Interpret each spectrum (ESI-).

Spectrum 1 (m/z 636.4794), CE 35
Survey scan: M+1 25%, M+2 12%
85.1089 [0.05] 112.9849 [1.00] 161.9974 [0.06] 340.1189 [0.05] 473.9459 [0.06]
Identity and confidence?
Composition C35H67NNaO7-; not identified further. Another ion of the same compound would help confirm this. RT 7.3 min.
Assigned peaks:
- 112.9849: C2H2NaO4-

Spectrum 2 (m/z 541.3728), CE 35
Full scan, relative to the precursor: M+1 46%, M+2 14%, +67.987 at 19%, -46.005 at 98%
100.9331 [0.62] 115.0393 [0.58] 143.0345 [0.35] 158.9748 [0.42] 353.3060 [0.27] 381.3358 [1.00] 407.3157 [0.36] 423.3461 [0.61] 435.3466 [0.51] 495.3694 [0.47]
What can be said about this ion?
Composition C30H53O8-; not identified further. RT 3.6 min.
Assigned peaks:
- 115.0393: C5H7O3-
- 143.0345: C6H7O4-
- 353.3060: C22H41O3- (C8H12O5 lost)
- 381.3358: C24H45O3- (C6H8O5 lost)
- 407.3157: C25H43O4- (C5H10O4 lost)
- 423.3461: C26H47O4- (C4H6O4 lost)
- 435.3466: C27H47O4- (C3H6O4 lost)
- 495.3694: C29H51O6- (CH2O2 lost)

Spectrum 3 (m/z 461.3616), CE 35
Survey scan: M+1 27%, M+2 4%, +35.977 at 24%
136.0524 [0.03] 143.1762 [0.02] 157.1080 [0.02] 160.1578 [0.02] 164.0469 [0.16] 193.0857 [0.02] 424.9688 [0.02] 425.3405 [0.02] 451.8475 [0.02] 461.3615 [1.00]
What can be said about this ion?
C29H49O4-; most likely C29H50O4 as [M-H]-. No structure assigned. RT 4.9 min.
Candidates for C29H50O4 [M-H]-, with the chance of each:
- CC1=C(C)C(=O)C2(CCC(C)(O)CCCC(C)CCCC(C)CCCC(C)C)OC2(C)C1=O 0.08
- CC(=O)C12OC(C)(CCCC(C)CCCC(C)CCCC(C)C)CCC1(O)C(=O)C(C)=C2C 0.08
- CC1=C(C)C2(OO)OC(C)(CCCC(C)CCCC(C)CCCC(C)C)CCC2=C(C)C1=O 0.04
- CC1=C(C)C(=O)C2(C)OC(C)(CCCC(C)CCCC(C)CCCC(C)C)CCC2(O)C1=O 0.04
- Alpha-Tocospiro A, CC(=O)C1(O)C(C)=C(C)C(=O)C12CCC(C)(CCCC(C)CCCC(C)CCCC(C)C)O2 0.03
- other 0.73
Assigned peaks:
- 193.0857: C11H13O3-
- 425.3405: C29H45O2- (2 H2O lost)
- 461.3615: C29H49O4- precursor

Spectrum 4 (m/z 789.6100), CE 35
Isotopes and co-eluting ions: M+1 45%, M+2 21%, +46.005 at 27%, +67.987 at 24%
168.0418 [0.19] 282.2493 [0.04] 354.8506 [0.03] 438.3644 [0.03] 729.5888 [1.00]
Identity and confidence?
[M+HCOO]- of SM 37:1;O2, C42H85N2O6P (rule-based lipid annotation). Sum composition; the individual chains are not resolved. RT 8.0 min.
Assigned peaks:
- 168.0418: C4H11NO4P-
- 729.5888: C41H82N2O6P- (C2H4O2 lost)

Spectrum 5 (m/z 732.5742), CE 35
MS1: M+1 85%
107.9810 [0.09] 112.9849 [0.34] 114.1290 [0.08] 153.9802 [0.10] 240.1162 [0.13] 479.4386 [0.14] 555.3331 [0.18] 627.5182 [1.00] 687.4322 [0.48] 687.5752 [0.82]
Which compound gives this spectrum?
Composition C42H79NNaO7-; not identified further. Another ion of the same compound would help confirm this. RT 9.3 min.
Assigned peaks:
- 112.9849: C2H2NaO4-
- 114.1290: C7H16N-
- 479.4386: C29H60NaO3-

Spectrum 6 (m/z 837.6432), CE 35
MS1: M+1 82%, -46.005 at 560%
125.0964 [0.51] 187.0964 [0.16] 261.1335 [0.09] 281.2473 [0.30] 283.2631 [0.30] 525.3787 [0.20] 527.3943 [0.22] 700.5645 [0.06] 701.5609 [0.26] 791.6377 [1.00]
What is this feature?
Composition C49H89O10-; not identified further. Class: Glycerolipids. RT 9.0 min.
Assigned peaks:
- 125.0964: C8H13O-
- 187.0964: C9H15O4-
- 261.1335: C12H21O6-
- 281.2473: C18H33O2-
- 283.2631: C18H35O2-
- 525.3787: C30H53O7-
- 527.3943: C30H55O7-
- 701.5609: C40H77O9- (C9H12O lost)
- 791.6377: C48H87O8- (CH2O2 lost)

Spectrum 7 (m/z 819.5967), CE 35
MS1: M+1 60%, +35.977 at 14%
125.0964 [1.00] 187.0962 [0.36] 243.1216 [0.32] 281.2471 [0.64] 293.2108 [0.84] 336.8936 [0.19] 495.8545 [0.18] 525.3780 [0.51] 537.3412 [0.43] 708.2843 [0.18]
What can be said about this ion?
Composition C48H83O10-; not identified further. Class: Glycerolipids. RT 4.4 min.
Assigned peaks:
- 125.0964: C8H13O-
- 187.0962: C9H15O4-
- 243.1216: C12H19O5-
- 281.2471: C18H33O2-
- 293.2108: C18H29O3-
- 525.3780: C30H53O7-
- 537.3412: C30H49O8-

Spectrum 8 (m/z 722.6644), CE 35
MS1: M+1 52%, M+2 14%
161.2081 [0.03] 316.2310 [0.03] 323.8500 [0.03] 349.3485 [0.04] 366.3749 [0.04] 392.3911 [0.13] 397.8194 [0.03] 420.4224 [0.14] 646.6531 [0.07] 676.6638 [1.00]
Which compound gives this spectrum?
Composition C45H88NO5-; not identified further. Class: Sphingolipids. RT 11.0 min.
Assigned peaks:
- 349.3485: C24H45O-
- 392.3911: C26H50NO-
- 420.4224: C28H54NO-
- 646.6531: C43H84NO2- (C2H4O3 lost)
- 676.6638: C44H86NO3- (CH2O2 lost)

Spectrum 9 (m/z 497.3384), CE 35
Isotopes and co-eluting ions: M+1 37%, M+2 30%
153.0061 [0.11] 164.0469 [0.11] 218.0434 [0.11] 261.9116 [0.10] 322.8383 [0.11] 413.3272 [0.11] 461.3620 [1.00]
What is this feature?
C29H50ClO4-; most likely C29H50O4 as [M+Cl]-. No structure assigned. Another ion of the same compound would help confirm this. RT 4.9 min.
Assigned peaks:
- 461.3620: C29H49O4- (HCl lost)

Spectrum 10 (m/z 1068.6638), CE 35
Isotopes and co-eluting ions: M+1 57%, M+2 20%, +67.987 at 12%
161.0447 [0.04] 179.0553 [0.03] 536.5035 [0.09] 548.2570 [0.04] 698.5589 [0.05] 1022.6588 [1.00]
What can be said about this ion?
Composition C53H98NO20-; not identified further. Class: Sphingolipids. RT 6.1 min.
Assigned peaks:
- 161.0447: C6H9O5-
- 698.5589: C40H76NO8-
- 1022.6588: C52H96NO18- (CH2O2 lost)

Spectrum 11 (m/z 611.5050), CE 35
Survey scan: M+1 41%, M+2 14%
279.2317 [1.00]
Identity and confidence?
C40H67O4-; most likely C40H68O4 as [M-H]-. No structure assigned. Class: Fatty Acyls. RT 2.6 min.
Candidates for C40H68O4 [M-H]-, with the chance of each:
- CCCCCC=CCC=CCC=CC(CCCCCCCC(=O)O)OC(=O)CCCCCCCC=CCC=CCCCCC 0.29
- CCCCCC=CCC=CCCCCCCCC(=O)OCC=CCOC(=O)CCCCCCCC=CCC=CCCCCC 0.04
- CCC=CCC=CCC=CCC=CCCCCCCCCC(=O)OC(C=CCCCCCCCC)CCCCCCC(=O)O 0.04
- other 0.63
Assigned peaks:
- 279.2317: C18H31O2-

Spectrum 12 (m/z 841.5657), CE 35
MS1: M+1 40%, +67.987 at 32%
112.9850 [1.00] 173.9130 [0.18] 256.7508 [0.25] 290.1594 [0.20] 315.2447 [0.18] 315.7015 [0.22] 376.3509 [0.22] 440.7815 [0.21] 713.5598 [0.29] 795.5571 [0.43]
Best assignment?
Composition C43H83N2NaO10P-; not identified further. Another ion of the same compound would help confirm this. RT 6.6 min.
Assigned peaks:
- 112.9850: C2H2NaO4-
- 376.3509: C23H47NNaO-
- 795.5571: C42H81N2NaO8P- (CH2O2 lost)

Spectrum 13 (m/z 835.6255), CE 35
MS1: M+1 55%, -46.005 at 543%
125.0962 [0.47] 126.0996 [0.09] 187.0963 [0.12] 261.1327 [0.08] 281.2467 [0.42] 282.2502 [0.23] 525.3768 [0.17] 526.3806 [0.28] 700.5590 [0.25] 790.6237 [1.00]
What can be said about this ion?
Composition C49H87O10-; not identified further. Class: Glycerolipids. Another ion of the same compound would help confirm this. RT 8.4 min.
Assigned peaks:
- 125.0962: C8H13O-
- 187.0963: C9H15O4-
- 261.1327: C12H21O6-
- 281.2467: C18H33O2-
- 525.3768: C30H53O7-

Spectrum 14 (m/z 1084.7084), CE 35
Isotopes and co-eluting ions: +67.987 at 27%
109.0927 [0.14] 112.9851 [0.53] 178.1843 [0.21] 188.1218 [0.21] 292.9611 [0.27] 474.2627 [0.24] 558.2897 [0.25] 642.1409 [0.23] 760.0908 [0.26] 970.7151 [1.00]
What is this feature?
Composition C56H103NNaO17-; not identified further. Another ion of the same compound would help confirm this. RT 8.8 min.
Assigned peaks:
- 112.9851: C2H2NaO4-

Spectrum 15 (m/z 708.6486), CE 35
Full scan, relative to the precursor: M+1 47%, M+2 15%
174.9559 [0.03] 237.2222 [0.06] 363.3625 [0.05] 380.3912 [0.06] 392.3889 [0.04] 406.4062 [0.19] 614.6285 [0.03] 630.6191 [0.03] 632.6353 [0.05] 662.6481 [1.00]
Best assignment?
Composition C44H86NO5-; not identified further. Class: Sphingolipids. RT 10.8 min.
Assigned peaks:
- 237.2222: C16H29O-
- 363.3625: C25H47O-
- 380.3912: C25H50NO-
- 392.3889: C26H50NO-
- 406.4062: C27H52NO-
- 632.6353: C42H82NO2- (C2H4O3 lost)
- 662.6481: C43H84NO3- (CH2O2 lost)

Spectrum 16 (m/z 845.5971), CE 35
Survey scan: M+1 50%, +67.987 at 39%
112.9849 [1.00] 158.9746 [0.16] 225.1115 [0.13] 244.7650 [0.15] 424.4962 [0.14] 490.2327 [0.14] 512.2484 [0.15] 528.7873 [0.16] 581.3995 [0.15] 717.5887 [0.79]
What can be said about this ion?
Composition C43H87N2NaO10P-; not identified further. Another ion of the same compound would help confirm this. RT 7.8 min.
Assigned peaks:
- 112.9849: C2H2NaO4-

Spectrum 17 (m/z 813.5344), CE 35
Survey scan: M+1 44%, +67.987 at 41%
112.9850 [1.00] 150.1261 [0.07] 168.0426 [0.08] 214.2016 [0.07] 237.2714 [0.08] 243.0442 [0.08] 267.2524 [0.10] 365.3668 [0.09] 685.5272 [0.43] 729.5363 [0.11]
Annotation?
Composition C41H79N2NaO10P-; not identified further. Another ion of the same compound would help confirm this. RT 5.4 min.
Assigned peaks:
- 112.9850: C2H2NaO4-
- 150.1261: C8H17NNa-

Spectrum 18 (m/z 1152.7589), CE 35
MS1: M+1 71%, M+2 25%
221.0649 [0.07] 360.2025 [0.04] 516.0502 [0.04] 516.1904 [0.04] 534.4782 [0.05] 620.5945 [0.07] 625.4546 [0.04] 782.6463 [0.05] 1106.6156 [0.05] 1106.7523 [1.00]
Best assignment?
Composition C59H110NO20-; not identified further. Class: Sphingolipids. RT 8.7 min.
Assigned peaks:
- 221.0649: C8H13O7-
- 782.6463: C46H88NO8-
- 1106.7523: C58H108NO18- (CH2O2 lost)

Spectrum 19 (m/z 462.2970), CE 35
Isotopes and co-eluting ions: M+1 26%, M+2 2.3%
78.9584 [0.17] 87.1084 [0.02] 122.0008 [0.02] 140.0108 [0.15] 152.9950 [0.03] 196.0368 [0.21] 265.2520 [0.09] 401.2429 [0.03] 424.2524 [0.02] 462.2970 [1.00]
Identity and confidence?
Composition C23H45NO6P-; not identified further. Class: Glycerophospholipids. RT 2.7 min.
Assigned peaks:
- 78.9584: O3P-
- 122.0008: C2H5NO3P-
- 140.0108: C2H7NO4P-
- 152.9950: C3H6O5P-
- 196.0368: C5H11NO5P-
- 265.2520: C18H33O- (C5H12NO5P lost)
- 401.2429: C21H38O5P- (C2H7NO lost)
- 462.2970: C23H45NO6P- precursor

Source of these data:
Source: Homo sapiens
MS platform: Obitrap ID-X Tribrid
Sample metadata: decomposition stage: Fresh; material: tibial bone; clinical group: deceased body donor; time: 2-10 days (fresh, pre-placement); method: HILIC, negative ESI, metabolomics
Dataset: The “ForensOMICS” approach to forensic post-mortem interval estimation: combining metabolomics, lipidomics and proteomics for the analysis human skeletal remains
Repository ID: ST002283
